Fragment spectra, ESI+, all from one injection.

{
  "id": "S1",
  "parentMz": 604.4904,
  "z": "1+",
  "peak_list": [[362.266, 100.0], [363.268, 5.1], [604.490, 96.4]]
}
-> Likely formula C35H67NO5 ([M+Na]+, ion C35H67NNaO5+). Class: Carboxylic acids and derivatives. Another ion of the same compound would help confirm this. (p = 0.92). Retention 1341 s.
Annotated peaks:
- 604.490 C35H67NNaO5+ precursor
- 362.266 C20H37NNaO3+

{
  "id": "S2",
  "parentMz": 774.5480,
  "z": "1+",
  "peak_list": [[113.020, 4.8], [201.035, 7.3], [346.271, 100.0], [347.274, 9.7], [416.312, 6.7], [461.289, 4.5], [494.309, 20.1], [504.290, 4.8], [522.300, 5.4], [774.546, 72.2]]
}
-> Not annotated. Retention 1360 s.

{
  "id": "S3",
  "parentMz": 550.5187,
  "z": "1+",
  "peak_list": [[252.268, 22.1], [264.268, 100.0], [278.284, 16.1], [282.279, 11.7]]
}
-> Lipid: Cer 18:1;O2/17:1 (C35H67NO3, [M+H]+). Retention 1445 s.
Annotated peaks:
- 282.279 C18H36NO+
- 278.284 C19H36N+
- 264.268 C18H34N+
- 252.268 C17H34N+

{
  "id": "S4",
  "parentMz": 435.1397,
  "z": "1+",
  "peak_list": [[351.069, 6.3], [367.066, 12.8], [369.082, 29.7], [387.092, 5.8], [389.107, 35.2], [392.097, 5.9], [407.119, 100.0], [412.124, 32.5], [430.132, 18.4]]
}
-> No annotation. Retention 1500 s.

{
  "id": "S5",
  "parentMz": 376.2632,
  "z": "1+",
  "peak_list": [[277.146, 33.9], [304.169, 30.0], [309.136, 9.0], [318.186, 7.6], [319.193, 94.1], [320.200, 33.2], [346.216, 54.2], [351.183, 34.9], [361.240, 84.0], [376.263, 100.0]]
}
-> Ion formula C26H34NO+; adduct and structure open. (p = 0.98). Retention 1262 s.
Annotated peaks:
- 376.263 C26H34NO+ precursor
- 361.240 C25H31NO+•
- 346.216 C24H28NO+ (loss of C2H6)
- 320.200 C22H26NO+ (loss of C4H8)
- 319.193 C22H25NO+•
- 304.169 C21H22NO+ (loss of C5H12)
- 277.146 C19H19NO+•

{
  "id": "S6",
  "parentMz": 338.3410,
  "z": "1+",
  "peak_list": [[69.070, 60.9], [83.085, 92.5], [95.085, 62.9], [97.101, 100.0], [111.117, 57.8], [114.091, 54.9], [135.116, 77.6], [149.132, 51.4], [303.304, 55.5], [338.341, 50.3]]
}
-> C22H43NO, seen as [M+H]+: FA 22:1 amide. Belongs to fatty acid amide. Retention 1276 s.
Annotated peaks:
- 338.341 C22H44NO+ precursor
- 303.304 C22H39+ (loss of H2O + NH3)
- 149.132 C11H17+ (loss of C11H27NO)
- 135.116 C10H15+
- 114.091 C6H12NO+
- 111.117 C8H15+
- 97.101 C7H13+
- 95.085 C7H11+
- 83.085 C6H11+
- 69.070 C5H9+

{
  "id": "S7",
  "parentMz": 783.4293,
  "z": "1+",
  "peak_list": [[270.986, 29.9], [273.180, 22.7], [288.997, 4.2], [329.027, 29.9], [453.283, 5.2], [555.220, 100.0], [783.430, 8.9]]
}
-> Not annotated. Retention 1472 s.

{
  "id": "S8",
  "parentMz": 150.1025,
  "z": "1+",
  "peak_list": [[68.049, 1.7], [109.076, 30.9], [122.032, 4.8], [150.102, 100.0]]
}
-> Ion formula C8H12N3+; adduct and structure open. (p = 0.99). Retention 1607 s.
Annotated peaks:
- 150.102 C8H12N3+ precursor
- 109.076 C6H9N2+ (loss of C2H3N)
- 68.049 C4H6N+ (loss of C4H6N2)

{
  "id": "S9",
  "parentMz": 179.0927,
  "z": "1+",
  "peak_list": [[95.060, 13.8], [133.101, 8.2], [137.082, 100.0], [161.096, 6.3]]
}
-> Ion formula C8H11N4O+; adduct and structure open. (p = 1.00). Retention 1563 s.
Annotated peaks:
- 137.082 C6H9N4+ (loss of C2H2O)
- 95.060 C5H7N2+ (loss of C3H4N2O)

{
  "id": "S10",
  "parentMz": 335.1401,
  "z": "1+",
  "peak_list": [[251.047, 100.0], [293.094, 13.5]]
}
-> Likely formula C18H23O4P ([M+H]+, ion C18H24O4P+). Class: Organic phosphoric acids and derivatives. (p = 0.98). Retention 1279 s.
Candidates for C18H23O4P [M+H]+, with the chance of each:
- bis(2-propan-2-ylphenyl) hydrogen phosphate, CC(C)c1ccccc1OP(=O)(O)Oc1ccccc1C(C)C, p=0.06
- bis(4-propan-2-ylphenyl) hydrogen phosphate, CC(C)c1ccc(OP(=O)(O)Oc2ccc(C(C)C)cc2)cc1, p=0.06
- bis(3-propan-2-ylphenyl) hydrogen phosphate, CC(C)c1cccc(OP(=O)(O)Oc2cccc(C(C)C)c2)c1, p=0.06
- other, p=0.82
Annotated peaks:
- 293.094 C15H18O4P+ (loss of C3H6)
- 251.047 C12H12O4P+ (loss of C6H12)

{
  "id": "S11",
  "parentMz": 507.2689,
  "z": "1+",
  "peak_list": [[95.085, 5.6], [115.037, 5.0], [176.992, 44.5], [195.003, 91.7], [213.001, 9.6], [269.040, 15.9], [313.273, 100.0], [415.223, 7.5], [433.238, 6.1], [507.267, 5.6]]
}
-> [M+Na]+ of LPG 16:0, C22H45O9P. (p = 0.91). Retention 1490 s.
Annotated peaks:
- 507.267 C22H45NaO9P+ precursor
- 415.223 C21H36O6P+ (loss of CH9NaO3)
- 313.273 C19H37O3+ (loss of C3H8NaO6P)
- 195.003 C3H9NaO6P+
- 176.992 C3H7NaO5P+
- 115.037 C3H8NaO3+
- 95.085 C7H11+

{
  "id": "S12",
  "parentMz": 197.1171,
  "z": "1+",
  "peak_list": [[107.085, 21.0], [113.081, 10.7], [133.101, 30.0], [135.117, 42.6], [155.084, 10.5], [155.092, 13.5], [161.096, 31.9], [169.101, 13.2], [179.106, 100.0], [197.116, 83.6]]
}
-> [M+H]+ of C11H16O3. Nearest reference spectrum Loliolide, CC1(C)CC(O)CC2(C)OC(=O)C=C12; the fit is partial, so an isomer is as likely. (Organoheterocyclic compounds / Benzofurans). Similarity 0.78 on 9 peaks. Retention 1536 s.
Annotated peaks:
- 197.116 C11H17O3+ precursor
- 179.106 C11H15O2+ (loss of H2O)
- 161.096 C11H13O+ (loss of 2 H2O)
- 135.117 C10H15+ (loss of CH2O3)
- 133.101 C10H13+ (loss of CH2O2 + H2O)
- 107.085 C8H11+ (loss of C3H6O3)

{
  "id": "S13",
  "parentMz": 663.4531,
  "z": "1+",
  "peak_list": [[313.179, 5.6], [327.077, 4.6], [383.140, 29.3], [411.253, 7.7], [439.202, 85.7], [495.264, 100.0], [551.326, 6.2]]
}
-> No annotation. Retention 1388 s.

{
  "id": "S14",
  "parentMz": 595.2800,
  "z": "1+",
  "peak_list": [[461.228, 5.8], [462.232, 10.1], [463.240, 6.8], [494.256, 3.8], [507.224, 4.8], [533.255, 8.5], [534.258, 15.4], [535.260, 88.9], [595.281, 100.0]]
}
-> Unknown. Retention 1269 s.

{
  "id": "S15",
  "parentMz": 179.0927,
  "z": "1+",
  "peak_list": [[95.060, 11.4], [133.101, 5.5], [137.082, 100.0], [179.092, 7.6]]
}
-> Ion formula C8H11N4O+; adduct and structure open. (p = 1.00). Retention 1505 s.
Annotated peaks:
- 179.092 C8H11N4O+ precursor
- 137.082 C6H9N4+ (loss of C2H2O)
- 95.060 C5H7N2+ (loss of C3H4N2O)

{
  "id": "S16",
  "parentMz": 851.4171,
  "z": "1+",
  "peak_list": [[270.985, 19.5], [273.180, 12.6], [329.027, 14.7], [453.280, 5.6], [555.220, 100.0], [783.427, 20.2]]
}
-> Not annotated. Retention 1489 s.

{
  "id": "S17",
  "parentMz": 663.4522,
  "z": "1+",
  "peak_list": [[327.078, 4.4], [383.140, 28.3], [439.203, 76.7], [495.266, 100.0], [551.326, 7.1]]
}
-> No confident match or formula. Retention 1368 s.

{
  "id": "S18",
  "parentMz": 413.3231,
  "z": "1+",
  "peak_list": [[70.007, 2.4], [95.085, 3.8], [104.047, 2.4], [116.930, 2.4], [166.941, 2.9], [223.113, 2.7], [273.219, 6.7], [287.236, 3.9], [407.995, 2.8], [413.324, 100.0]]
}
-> Unassigned. Retention 1302 s.

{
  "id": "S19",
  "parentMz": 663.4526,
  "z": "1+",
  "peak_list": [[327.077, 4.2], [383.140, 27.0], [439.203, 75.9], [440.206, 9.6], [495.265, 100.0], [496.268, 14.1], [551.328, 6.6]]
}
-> Not annotated. Retention 1370 s.

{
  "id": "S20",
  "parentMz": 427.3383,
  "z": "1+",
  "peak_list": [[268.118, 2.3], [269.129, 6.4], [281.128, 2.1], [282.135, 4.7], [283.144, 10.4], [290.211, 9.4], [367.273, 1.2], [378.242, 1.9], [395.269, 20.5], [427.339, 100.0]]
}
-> Unassigned. Retention 1283 s.

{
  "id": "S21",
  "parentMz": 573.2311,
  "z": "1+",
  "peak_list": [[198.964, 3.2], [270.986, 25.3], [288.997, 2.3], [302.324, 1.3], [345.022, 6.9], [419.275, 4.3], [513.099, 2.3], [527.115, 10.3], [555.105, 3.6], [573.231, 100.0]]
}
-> Unassigned. Retention 1487 s.

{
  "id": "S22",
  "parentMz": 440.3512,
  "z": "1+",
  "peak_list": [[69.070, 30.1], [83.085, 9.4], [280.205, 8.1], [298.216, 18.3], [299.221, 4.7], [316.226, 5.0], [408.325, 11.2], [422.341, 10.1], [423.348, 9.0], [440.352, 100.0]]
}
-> Ion formula C29H46NO2+; adduct and structure open. (p = 0.93). Retention 1295 s.
Annotated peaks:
- 440.352 C29H46NO2+ precursor
- 423.348 C29H45NO+•
- 422.341 C29H44NO+ (loss of H2O)
- 408.325 C28H42NO+ (loss of CH4O)
- 316.226 C20H30NO2+ (loss of C9H16)
- 298.216 C20H28NO+ (loss of C9H18O)
- 280.205 C20H26N+ (loss of C9H20O2)
- 83.085 C6H11+
- 69.070 C5H9+

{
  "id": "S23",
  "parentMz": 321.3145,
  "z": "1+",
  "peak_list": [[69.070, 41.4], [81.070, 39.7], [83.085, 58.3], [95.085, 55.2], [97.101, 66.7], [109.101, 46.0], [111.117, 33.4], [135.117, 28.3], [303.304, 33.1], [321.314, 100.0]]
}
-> Ion formula C22H41O+; adduct and structure open. Class: Fatty Acyls. (p = 1.00). Retention 1330 s.
Annotated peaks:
- 321.314 C22H41O+ precursor
- 303.304 C22H39+ (loss of H2O)
- 135.117 C10H15+ (loss of C12H26O)
- 111.117 C8H15+
- 109.101 C8H13+
- 97.101 C7H13+
- 95.085 C7H11+
- 83.085 C6H11+
- 81.070 C6H9+
- 69.070 C5H9+

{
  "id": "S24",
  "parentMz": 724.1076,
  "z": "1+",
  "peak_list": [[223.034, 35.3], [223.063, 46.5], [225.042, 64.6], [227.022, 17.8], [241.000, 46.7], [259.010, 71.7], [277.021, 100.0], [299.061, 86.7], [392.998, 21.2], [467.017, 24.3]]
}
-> Unknown. Retention 1400 s.

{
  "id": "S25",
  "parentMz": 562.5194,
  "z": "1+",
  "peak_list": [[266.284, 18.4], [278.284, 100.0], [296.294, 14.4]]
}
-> Likely formula C36H67NO3 ([M+H]+, ion C36H68NO3+). Class: Fatty Acyls. (p = 0.96). Retention 1428 s.
Annotated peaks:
- 296.294 C19H38NO+
- 278.284 C19H36N+
- 266.284 C18H36N+

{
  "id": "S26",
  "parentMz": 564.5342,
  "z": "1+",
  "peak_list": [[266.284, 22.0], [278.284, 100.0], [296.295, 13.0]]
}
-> Likely formula C36H69NO3 ([M+H]+, ion C36H70NO3+). Class: Sphingolipids. (p = 0.96). Retention 1476 s.
Annotated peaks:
- 296.295 C19H38NO+
- 278.284 C19H36N+
- 266.284 C18H36N+

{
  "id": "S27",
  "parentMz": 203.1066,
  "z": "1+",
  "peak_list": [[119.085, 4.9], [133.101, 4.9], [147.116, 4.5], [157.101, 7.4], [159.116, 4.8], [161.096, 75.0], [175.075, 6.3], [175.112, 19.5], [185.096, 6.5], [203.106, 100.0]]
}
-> Ion formula C13H15O2+; adduct and structure open. (p = 1.00). Retention 1510 s.
Annotated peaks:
- 203.106 C13H15O2+ precursor
- 185.096 C13H13O+ (loss of H2O)
- 175.112 C12H15O+ (loss of CO)
- 175.075 C11H11O2+ (loss of C2H4)
- 161.096 C11H13O+ (loss of C2H2O)
- 159.116 C12H15+ (loss of CO2)
- 157.101 C12H13+ (loss of CH2O2)
- 147.116 C11H15+ (loss of C2O2)
- 133.101 C10H13+ (loss of C3H2O2)
- 119.085 C9H11+ (loss of C4H4O2)

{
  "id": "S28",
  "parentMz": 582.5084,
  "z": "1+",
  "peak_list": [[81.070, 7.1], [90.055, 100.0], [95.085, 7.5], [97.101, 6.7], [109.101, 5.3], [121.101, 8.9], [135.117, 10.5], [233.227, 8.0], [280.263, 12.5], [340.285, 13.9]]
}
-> Likely formula C35H67NO5 ([M+H]+, ion C35H68NO5+). Class: Carboxylic acids and derivatives. (p = 0.96). Retention 1343 s.
Candidates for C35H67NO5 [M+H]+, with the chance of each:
- COC(=O)CNC(=O)CC(CCCCCCCCCCCC(C)C)OC(=O)CCCCCCCCCCCC(C)C (in silico), p=0.20
- other, p=0.80
Annotated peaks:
- 280.263 C18H34NO+
- 233.227 C17H29+
- 135.117 C10H15+
- 121.101 C9H13+
- 109.101 C8H13+
- 97.101 C7H13+
- 95.085 C7H11+
- 90.055 C3H8NO2+
- 81.070 C6H9+

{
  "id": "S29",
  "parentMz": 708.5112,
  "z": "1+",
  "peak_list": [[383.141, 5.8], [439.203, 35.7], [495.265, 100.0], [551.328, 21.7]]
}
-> No annotation. Retention 1381 s.

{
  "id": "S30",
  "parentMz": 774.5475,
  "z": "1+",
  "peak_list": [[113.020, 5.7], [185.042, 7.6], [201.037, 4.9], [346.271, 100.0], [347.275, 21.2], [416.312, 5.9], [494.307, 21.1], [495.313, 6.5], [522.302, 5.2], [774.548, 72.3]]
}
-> Unassigned. Retention 1359 s.

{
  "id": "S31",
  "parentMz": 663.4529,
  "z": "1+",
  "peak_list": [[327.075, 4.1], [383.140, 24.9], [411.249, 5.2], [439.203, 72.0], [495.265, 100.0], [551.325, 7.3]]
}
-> No annotation. Retention 1386 s.

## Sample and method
Source given for the study: environmental samples
Mass spectrometer: Q Exactive
Preparation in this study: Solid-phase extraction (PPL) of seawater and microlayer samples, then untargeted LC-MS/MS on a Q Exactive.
Extract: solid-phase extraction (PPL)
Material: dissolved organic matter
Setting: seaspray mesocosm
Data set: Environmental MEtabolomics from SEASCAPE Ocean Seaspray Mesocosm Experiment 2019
